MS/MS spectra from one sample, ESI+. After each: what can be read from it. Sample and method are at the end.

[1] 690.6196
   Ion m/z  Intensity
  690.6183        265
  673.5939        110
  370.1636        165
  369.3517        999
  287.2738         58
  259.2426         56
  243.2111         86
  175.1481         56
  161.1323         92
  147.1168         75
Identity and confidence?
Fragments are those of a cholesteryl ester. Mass fits CE 20:4, C47H76O2, as [M+NH4]+. RT = 10.5 min.
Peak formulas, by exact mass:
147.1168 C11H15+
161.1323 C12H17+
175.1481 C13H19+
243.2111 C18H27+
259.2426 C19H31+
287.2738 C21H35+
369.3517 C27H45+
673.5939 C47H77O2+
690.6183 C47H80NO2+ precursor

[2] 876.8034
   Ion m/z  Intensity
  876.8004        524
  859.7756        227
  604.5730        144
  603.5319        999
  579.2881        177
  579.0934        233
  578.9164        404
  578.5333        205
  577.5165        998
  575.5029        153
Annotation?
triacylglycerol; TG 52:2; C55H102O6; [M+NH4]+. RT = 10.5 min.
Peak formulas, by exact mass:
575.5029 C37H67O4+
859.7756 C55H103O6+
876.8004 C55H106NO6+ precursor

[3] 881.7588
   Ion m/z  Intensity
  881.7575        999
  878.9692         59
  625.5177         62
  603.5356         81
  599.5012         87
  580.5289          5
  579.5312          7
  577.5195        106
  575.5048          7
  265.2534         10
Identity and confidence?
C55H102NaO6+; most likely C55H102O6 as [M+Na]+. No structure assigned. Likely class: Glycerolipids. RT = 10.5 min.
Peak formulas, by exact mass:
265.2534 C18H33O+
579.5312 C35H72NaO4+
599.5012 C37H68NaO4+
625.5177 C39H70NaO4+
881.7575 C55H102NaO6+ precursor

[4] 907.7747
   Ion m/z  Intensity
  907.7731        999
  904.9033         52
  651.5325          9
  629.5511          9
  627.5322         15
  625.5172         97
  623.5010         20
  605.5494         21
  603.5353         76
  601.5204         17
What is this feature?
C57H104NaO6+; most likely C57H104O6 as [M+Na]+. No structure assigned. Likely class: Glycerolipids. RT = 10.6 min.
Peak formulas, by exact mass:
623.5010 C39H68NaO4+
627.5322 C39H72NaO4+
651.5325 C41H72NaO4+
907.7731 C57H104NaO6+ precursor

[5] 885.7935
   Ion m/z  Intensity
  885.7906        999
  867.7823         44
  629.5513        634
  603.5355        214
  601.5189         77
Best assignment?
C57H105O6+; most likely C57H104O6 as [M+H]+. No structure assigned. Likely class: Glycerolipids. RT = 10.6 min.
Peak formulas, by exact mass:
601.5189 C39H69O4+
603.5355 C39H71O4+
629.5513 C41H73O4+
867.7823 C57H103O5+
885.7906 C57H105O6+ precursor

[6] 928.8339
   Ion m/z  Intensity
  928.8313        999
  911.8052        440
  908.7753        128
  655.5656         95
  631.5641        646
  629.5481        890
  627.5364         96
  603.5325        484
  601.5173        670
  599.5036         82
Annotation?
Level 3: TG 56:4 | C59H106O6 | [M+NH4]+. RT = 10.6 min.
Peak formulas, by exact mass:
599.5036 C39H67O4+
601.5173 C39H69O4+
627.5364 C41H71O4+
631.5641 C41H75O4+
655.5656 C43H75O4+
911.8052 C59H107O6+
928.8313 C59H110NO6+ precursor

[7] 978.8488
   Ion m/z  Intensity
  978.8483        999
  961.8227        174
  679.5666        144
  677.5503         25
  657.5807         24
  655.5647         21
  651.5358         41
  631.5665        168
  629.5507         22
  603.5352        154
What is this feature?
triacylglycerol; TG 60:7; C63H108O6; [M+NH4]+. RT = 10.6 min.
Peak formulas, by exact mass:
603.5352 C39H71O4+
629.5507 C41H73O4+
631.5665 C41H75O4+
651.5358 C43H71O4+
655.5647 C43H75O4+
657.5807 C43H77O4+
677.5503 C45H73O4+
679.5666 C45H75O4+
961.8227 C63H109O6+
978.8483 C63H112NO6+ precursor

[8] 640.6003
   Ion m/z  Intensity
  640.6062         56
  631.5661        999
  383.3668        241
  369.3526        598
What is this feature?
Lipid: CE 16:1 (C43H74O2, [M+NH4]+). RT = 10.7 min.
Peak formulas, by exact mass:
369.3526 C27H45+
383.3668 C28H47+
640.6062 C43H78NO2+ precursor

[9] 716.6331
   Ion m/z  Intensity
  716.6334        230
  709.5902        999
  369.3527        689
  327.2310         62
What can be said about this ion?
CE 22:5, C49H78O2, [M+NH4]+; cholesteryl ester by its class-specific fragments. RT = 10.7 min.
Peak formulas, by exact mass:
327.2310 C22H31O2+
369.3527 C27H45+
716.6334 C49H82NO2+ precursor

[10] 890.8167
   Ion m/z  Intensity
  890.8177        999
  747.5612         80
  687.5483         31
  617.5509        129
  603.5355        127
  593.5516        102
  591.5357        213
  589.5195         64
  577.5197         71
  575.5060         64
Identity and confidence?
triacylglycerol; TG 53:2; C56H104O6; [M+NH4]+. RT = 10.7 min.
Peak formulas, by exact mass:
575.5060 C37H67O4+
577.5197 C37H69O4+
589.5195 C38H69O4+
591.5357 C38H71O4+
593.5516 C38H73O4+
603.5355 C39H71O4+
617.5509 C40H73O4+
890.8177 C56H108NO6+ precursor

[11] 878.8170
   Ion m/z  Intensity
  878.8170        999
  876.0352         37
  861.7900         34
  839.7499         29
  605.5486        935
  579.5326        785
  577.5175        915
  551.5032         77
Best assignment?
Level 3: TG 52:1 | C55H104O6 | [M+NH4]+. RT = 10.8 min.
Peak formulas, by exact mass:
551.5032 C35H67O4+
577.5175 C37H69O4+
605.5486 C39H73O4+
878.8170 C55H108NO6+ precursor

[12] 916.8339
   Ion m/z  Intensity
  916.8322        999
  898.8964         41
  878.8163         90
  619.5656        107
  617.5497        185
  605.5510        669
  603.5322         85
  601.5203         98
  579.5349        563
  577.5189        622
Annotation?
Level 3: TG 55:3 | C58H106O6 | [M+NH4]+. Sum composition; the individual chains are not resolved. RT = 10.8 min.
Peak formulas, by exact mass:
577.5189 C37H69O4+
579.5349 C37H71O4+
601.5203 C39H69O4+
605.5510 C39H73O4+
617.5497 C40H73O4+
619.5656 C40H75O4+
878.8163 C55H108NO6+
916.8322 C58H110NO6+ precursor

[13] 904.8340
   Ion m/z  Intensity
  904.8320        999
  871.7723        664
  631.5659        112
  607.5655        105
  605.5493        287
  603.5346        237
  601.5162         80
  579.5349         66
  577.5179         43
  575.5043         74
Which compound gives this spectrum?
Lipid: TG 54:2 (C57H106O6, [M+NH4]+). Only the total of carbons and double bonds is known. RT = 10.8 min.
Peak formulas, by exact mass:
575.5043 C37H67O4+
577.5179 C37H69O4+
579.5349 C37H71O4+
603.5346 C39H71O4+
605.5493 C39H73O4+
607.5655 C39H75O4+
631.5659 C41H75O4+
904.8320 C57H110NO6+ precursor

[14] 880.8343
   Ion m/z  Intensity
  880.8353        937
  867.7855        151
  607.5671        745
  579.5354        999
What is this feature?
[M+NH4]+ of TG 52:0, C55H106O6 (rule-based lipid annotation). RT = 11.0 min.
Peak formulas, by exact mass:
579.5354 C37H71O4+
607.5671 C39H75O4+
880.8353 C55H110NO6+ precursor

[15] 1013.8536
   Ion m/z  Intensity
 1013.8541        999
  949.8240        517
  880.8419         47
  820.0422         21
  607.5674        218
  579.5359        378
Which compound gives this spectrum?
No annotation. RT = 11.0 min

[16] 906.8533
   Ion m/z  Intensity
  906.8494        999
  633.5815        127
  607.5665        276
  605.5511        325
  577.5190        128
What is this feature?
[M+NH4]+ of TG 54:1, C57H108O6 (rule-based lipid annotation). RT = 11.0 min.
Peak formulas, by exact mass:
577.5190 C37H69O4+
605.5511 C39H73O4+
607.5665 C39H75O4+
633.5815 C41H77O4+
906.8494 C57H112NO6+ precursor

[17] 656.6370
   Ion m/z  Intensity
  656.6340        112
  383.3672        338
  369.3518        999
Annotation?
Level 3: CE 17:0 | C44H78O2 | [M+NH4]+. RT = 11.1 min.
Peak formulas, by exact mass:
369.3518 C27H45+
383.3672 C28H47+
656.6340 C44H82NO2+ precursor

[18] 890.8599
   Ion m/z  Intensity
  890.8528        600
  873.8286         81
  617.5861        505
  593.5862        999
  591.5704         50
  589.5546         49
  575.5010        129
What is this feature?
Ion formula probably C57H112NO5+. RT = 11.2 min.
Peak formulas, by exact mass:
589.5546 C39H73O3+
591.5704 C39H75O3+
593.5862 C39H77O3+
617.5861 C41H77O3+
873.8286 C57H109O5+
890.8528 C57H112NO5+ precursor

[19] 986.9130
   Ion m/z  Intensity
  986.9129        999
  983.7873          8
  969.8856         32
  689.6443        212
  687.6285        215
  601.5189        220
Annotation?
Lipid: TG 60:3 (C63H116O6, [M+NH4]+). RT = 11.4 min.
Peak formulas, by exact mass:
601.5189 C39H69O4+
687.6285 C45H83O4+
689.6443 C45H85O4+
969.8856 C63H117O6+
986.9129 C63H120NO6+ precursor

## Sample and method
Organism: Mus musculus
Study design: Agouti mouse dams were fed control, Mediterranean or western diets before and during pregnancy and lactation. Plasma lipidomics of offspring at about 10 months of age tests whether prenatal diet changes lipid composition and metabolic risk.
Run details: treatment: control diet (maternal); material: plasma; time: 10.4 months of age; method: QTOF positive mode
Project: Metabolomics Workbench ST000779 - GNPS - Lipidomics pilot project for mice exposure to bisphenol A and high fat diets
